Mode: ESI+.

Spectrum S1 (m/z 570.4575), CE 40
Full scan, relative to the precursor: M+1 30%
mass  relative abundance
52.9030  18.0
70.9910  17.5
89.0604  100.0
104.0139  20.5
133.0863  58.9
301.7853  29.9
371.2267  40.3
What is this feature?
The ion is C29H64NO9+. Retention time: 2.9 min.
Peaks:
  89.0604 C4H9O2+
  133.0863 C6H13O3+

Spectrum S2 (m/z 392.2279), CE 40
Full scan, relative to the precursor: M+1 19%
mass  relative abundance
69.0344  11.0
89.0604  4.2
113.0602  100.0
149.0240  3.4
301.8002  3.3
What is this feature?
The ion is C18H34NO8+. Retention time: 2.9 min.
Peaks:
  69.0344 C4H5O+
  89.0604 C4H9O2+
  113.0602 C6H9O2+

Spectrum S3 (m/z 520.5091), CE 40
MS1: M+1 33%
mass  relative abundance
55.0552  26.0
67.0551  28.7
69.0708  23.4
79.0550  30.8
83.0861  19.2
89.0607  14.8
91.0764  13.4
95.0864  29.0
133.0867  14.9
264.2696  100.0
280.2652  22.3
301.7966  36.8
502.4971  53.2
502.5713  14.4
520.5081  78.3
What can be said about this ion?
[M+H-H2O]+ of Cer 18:1;O2/16:0, C34H67NO3 (rule-based lipid annotation). Retention time: 2.9 min.
Peaks:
  55.0552 C4H7+
  67.0551 C5H7+
  69.0708 C5H9+
  79.0550 C6H7+
  83.0861 C6H11+
  91.0764 C4H11O2+
  95.0864 C7H11+
  264.2696 C18H34N+
  280.2652 C18H34NO+
  520.5081 precursor

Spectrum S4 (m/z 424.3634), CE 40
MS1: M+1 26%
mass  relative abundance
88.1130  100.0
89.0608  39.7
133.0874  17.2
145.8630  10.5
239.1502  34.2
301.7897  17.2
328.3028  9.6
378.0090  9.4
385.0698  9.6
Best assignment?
The ion is C22H50NO6+. Retention time: 2.9 min.
Peaks:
  239.1502 C10H23O6+

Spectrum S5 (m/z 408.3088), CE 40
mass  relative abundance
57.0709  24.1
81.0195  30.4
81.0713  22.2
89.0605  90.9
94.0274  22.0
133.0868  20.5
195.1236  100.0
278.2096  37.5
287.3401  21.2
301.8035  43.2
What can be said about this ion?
The ion is C22H43NNaO4+. This ion alone may not settle the call. Retention time: 2.9 min.
Peaks:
  57.0709 C4H9+
  81.0195 CH5O4+
  81.0713 C6H9+
  94.0274 C3H5NNaO+

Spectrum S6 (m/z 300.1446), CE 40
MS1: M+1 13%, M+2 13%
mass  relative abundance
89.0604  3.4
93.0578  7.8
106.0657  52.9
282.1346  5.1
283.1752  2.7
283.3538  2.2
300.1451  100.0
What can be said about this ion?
Formula C14H21NO6 ([M+H]+), rings plus double bonds: 5. No structure assigned. Retention time: 2.9 min.
Peaks:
  89.0604 C4H9O2+
  93.0578 C6H7N+•
  106.0657 C7H8N+
  282.1346 C14H20NO5+ (loss of H2O)
  300.1451 precursor

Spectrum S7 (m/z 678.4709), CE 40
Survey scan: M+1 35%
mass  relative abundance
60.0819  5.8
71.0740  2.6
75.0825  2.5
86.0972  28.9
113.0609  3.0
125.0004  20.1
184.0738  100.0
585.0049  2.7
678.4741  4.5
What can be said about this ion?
The ion is C35H69NO9P+. Retention time: 2.9 min.
Peaks:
  60.0819 C3H10N+
  86.0972 C5H12N+
  125.0004 C2H6O4P+
  184.0738 C5H15NO4P+
  678.4741 precursor

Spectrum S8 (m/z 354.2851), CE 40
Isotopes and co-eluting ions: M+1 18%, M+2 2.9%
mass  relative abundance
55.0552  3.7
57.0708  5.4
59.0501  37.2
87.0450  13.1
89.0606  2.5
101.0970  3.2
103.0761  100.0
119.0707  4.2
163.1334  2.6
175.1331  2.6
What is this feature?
Likely formula C17H36O6 ([M+NH4]+, ion C17H40NO6+). Retention time: 2.9 min.
Chance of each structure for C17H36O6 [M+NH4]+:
  0.38 CCCCOCCOCCOCOCCOCCOCCCC
  0.62 other
Peaks:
  57.0708 C4H9+
  59.0501 C3H7O+
  87.0450 C4H7O2+
  103.0761 C5H11O2+
  119.0707 C5H11O3+

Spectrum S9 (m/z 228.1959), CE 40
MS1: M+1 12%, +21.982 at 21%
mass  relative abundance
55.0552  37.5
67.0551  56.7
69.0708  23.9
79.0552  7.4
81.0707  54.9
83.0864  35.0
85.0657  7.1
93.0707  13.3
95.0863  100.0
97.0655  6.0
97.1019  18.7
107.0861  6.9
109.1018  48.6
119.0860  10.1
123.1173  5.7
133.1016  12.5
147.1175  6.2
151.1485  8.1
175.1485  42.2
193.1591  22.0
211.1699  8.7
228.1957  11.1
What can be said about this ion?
The ion is C13H26NO2+. Retention time: 2.9 min.
Peaks:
  55.0552 C4H7+
  67.0551 C5H7+
  69.0708 C5H9+
  79.0552 C6H7+
  81.0707 C6H9+
  83.0864 C6H11+
  85.0657 C5H9O+
  93.0707 C7H9+
  95.0863 C7H11+
  97.0655 C6H9O+
  97.1019 C7H13+
  107.0861 C8H11+
  109.1018 C8H13+
  119.0860 C9H11+
  123.1173 C9H15+
  133.1016 C10H13+ (loss of C3H13NO2)
  147.1175 C11H15+ (loss of C2H11NO2)
  151.1485 C11H19+ (loss of C2H7NO2)
  175.1485 C13H19+ (loss of 2 H2O + NH3)
  193.1591 C13H21O+ (loss of H2O + NH3)
  211.1699 C13H23O2+ (loss of NH3)
  228.1957 precursor

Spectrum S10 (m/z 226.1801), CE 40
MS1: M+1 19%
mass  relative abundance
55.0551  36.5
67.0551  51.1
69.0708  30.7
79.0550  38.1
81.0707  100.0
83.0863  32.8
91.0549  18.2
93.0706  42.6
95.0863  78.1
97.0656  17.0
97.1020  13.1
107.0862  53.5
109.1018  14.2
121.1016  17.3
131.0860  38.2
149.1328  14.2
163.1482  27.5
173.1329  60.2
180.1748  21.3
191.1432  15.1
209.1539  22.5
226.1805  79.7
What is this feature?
The ion is C13H24NO2+. Retention time: 2.9 min.
Peaks:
  55.0551 C4H7+
  67.0551 C5H7+
  69.0708 C5H9+
  79.0550 C6H7+
  81.0707 C6H9+
  83.0863 C6H11+
  91.0549 C7H7+
  93.0706 C7H9+
  95.0863 C7H11+
  97.0656 C6H9O+
  97.1020 C7H13+
  107.0862 C8H11+
  109.1018 C8H13+
  121.1016 C9H13+
  131.0860 C10H11+ (loss of C3H13NO2)
  149.1328 C11H17+ (loss of C2H7NO2)
  163.1482 C12H19+ (loss of CH5NO2)
  173.1329 C13H17+ (loss of 2 H2O + NH3)
  226.1805 precursor

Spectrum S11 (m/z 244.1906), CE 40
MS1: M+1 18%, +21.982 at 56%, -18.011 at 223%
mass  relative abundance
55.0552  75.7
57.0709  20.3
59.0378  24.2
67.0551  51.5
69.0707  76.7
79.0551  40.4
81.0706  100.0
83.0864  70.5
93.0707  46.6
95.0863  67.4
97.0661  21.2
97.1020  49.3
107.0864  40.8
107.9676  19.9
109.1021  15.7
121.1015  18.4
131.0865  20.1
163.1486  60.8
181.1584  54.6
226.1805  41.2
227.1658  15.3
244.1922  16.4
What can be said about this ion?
The ion is C13H26NO3+. Retention time: 3.0 min.
Peaks:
  55.0552 C4H7+
  57.0709 C4H9+
  67.0551 C5H7+
  69.0707 C5H9+
  79.0551 C6H7+
  81.0706 C6H9+
  83.0864 C6H11+
  93.0707 C7H9+
  95.0863 C7H11+
  97.0661 C6H9O+
  97.1020 C7H13+
  107.0864 C8H11+
  109.1021 C8H13+
  121.1015 C9H13+
  131.0865 C10H11+
  163.1486 C12H19+ (loss of CH7NO3)
  227.1658 C13H23O3+ (loss of NH3)
  244.1922 precursor

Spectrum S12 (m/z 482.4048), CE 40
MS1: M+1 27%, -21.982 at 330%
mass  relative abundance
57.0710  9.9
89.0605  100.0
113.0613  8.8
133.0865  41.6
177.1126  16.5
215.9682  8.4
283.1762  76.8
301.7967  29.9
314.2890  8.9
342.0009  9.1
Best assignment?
Likely formula C25H52O7 ([M+NH4]+, ion C25H56NO7+). Retention time: 3.0 min.
Chance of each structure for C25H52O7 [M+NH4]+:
  0.28 CCCCCCCCCCCCCOCCOCCOCCOCCOCCOCCO
  0.06 CCCCCCCCCCCC(C)OCCOCCOCCOCCOCCOCCO (in silico)
  0.66 other
Peaks:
  57.0710 C4H9+
  113.0613 C6H9O2+
  283.1762 C12H27O7+

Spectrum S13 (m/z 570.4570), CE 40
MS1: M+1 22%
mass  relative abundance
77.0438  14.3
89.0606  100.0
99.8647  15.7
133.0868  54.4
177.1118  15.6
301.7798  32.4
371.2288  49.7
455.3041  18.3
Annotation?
Likely formula C29H60O9 ([M+NH4]+, ion C29H64NO9+). Retention time: 3.0 min.
Chance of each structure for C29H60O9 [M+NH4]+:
  0.26 CCCCCCCCCCCC(C)OCCOCCOCCOCCOCCOCCOCCOCCO
  0.14 CCCCCCCCCCCCCOCCOCCOCCOCCOCCOCCOCCOCCO
  0.04 CCCCCCCCCCC(CC)OCCOCCOCCOCCOCCOCCOCCOCCO (in silico)
  0.03 CCCCCCC(CCCCCC)OCCOCCOCCOCCOCCOCCOCCOCCO (in silico)
  0.53 other
Peaks:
  89.0606 C4H9O2+
  133.0868 C6H13O3+
  371.2288 C16H35O9+

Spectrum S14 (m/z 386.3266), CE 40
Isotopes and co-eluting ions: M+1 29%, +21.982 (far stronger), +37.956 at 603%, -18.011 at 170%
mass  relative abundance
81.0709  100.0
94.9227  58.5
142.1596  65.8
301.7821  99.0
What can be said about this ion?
The ion is C22H44NO4+. Retention time: 3.0 min.
Peaks:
  81.0709 C6H9+

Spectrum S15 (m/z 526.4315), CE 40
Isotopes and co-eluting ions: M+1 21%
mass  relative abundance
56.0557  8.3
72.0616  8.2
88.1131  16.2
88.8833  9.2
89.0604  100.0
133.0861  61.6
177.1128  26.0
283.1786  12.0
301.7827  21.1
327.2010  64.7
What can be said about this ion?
Likely formula C27H56O8 ([M+NH4]+, ion C27H60NO8+). Retention time: 3.0 min.
Chance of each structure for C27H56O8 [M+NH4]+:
  0.19 CCCCCCCCCCCCCOCCOCCOCCOCCOCCOCCOCCO
  0.10 CCCCCCCCCCCC(C)OCCOCCOCCOCCOCCOCCOCCO (in silico)
  0.71 other

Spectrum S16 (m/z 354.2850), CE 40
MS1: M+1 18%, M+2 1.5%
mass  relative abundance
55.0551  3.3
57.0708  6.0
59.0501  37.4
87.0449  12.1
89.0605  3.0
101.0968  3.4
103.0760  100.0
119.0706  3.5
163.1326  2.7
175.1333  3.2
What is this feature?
Likely formula C17H36O6 ([M+NH4]+, ion C17H40NO6+). Class: Organooxygen compounds. Retention time: 3.0 min.
Chance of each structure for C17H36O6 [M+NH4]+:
  0.38 CCCCOCCOCCOCOCCOCCOCCCC
  0.62 other
Peaks:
  57.0708 C4H9+
  59.0501 C3H7O+
  87.0449 C4H7O2+
  103.0760 C5H11O2+

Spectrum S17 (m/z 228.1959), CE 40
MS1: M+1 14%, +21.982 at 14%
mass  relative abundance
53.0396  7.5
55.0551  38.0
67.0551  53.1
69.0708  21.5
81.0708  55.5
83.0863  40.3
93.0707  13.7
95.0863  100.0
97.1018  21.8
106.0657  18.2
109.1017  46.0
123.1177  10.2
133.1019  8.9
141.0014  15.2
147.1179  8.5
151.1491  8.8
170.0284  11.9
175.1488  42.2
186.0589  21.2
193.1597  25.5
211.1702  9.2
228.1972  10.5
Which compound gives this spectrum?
The ion is C13H26NO2+. Retention time: 3.0 min.
Peaks:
  53.0396 C4H5+
  55.0551 C4H7+
  67.0551 C5H7+
  69.0708 C5H9+
  81.0708 C6H9+
  83.0863 C6H11+
  93.0707 C7H9+
  95.0863 C7H11+
  97.1018 C7H13+
  106.0657 C7H8N+
  109.1017 C8H13+
  123.1177 C9H15+
  133.1019 C10H13+ (loss of C3H13NO2)
  147.1179 C11H15+ (loss of C2H11NO2)
  151.1491 C11H19+ (loss of C2H7NO2)
  175.1488 C13H19+ (loss of 2 H2O + NH3)
  193.1597 C13H21O+ (loss of H2O + NH3)
  211.1702 C13H23O2+ (loss of NH3)
  228.1972 precursor

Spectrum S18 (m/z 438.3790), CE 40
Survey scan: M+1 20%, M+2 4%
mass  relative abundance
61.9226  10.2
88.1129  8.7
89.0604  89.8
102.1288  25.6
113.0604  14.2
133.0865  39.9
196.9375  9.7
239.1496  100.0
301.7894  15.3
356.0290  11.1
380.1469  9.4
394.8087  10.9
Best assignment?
The ion is C23H52NO6+. Retention time: 3.0 min.
Peaks:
  113.0604 C6H9O2+
  239.1496 C10H23O6+

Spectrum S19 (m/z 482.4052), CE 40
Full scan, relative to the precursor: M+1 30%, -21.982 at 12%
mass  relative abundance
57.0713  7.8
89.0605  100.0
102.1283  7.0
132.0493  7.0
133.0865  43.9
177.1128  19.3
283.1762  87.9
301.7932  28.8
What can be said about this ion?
Likely formula C25H52O7 ([M+NH4]+, ion C25H56NO7+). Retention time: 3.1 min.
Chance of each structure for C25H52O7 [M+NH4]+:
  0.28 CCCCCCCCCCCCCOCCOCCOCCOCCOCCOCCO
  0.06 CCCCCCCCCCCC(C)OCCOCCOCCOCCOCCOCCO (in silico)
  0.66 other
Peaks:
  283.1762 C12H27O7+

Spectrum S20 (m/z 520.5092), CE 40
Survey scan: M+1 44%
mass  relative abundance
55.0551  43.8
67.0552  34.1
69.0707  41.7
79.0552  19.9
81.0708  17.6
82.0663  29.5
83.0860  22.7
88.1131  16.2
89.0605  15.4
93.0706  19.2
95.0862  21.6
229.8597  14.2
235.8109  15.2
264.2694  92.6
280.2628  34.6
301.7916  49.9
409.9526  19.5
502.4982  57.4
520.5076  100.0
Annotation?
ceramide; Cer 18:1;O2/16:0; C34H67NO3; [M+H-H2O]+. Retention time: 3.1 min.
Peaks:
  55.0551 C4H7+
  67.0552 C5H7+
  69.0707 C5H9+
  79.0552 C6H7+
  81.0708 C6H9+
  82.0663 C5H8N+
  83.0860 C6H11+
  88.1131 C5H14N+
  93.0706 C7H9+
  95.0862 C7H11+
  264.2694 C18H34N+
  520.5076 precursor

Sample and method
Source: Homo sapiens; Rickettsia parkeri
MS platform: Thermo Q Exactive HF hybrid Orbitrap
Study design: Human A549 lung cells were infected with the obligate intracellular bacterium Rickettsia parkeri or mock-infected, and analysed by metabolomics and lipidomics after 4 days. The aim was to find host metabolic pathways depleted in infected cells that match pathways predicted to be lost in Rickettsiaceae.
Sample: strain: A549; treatment: Rickettsia parkeri infection; material: A549 cells; time: 4 days
Title: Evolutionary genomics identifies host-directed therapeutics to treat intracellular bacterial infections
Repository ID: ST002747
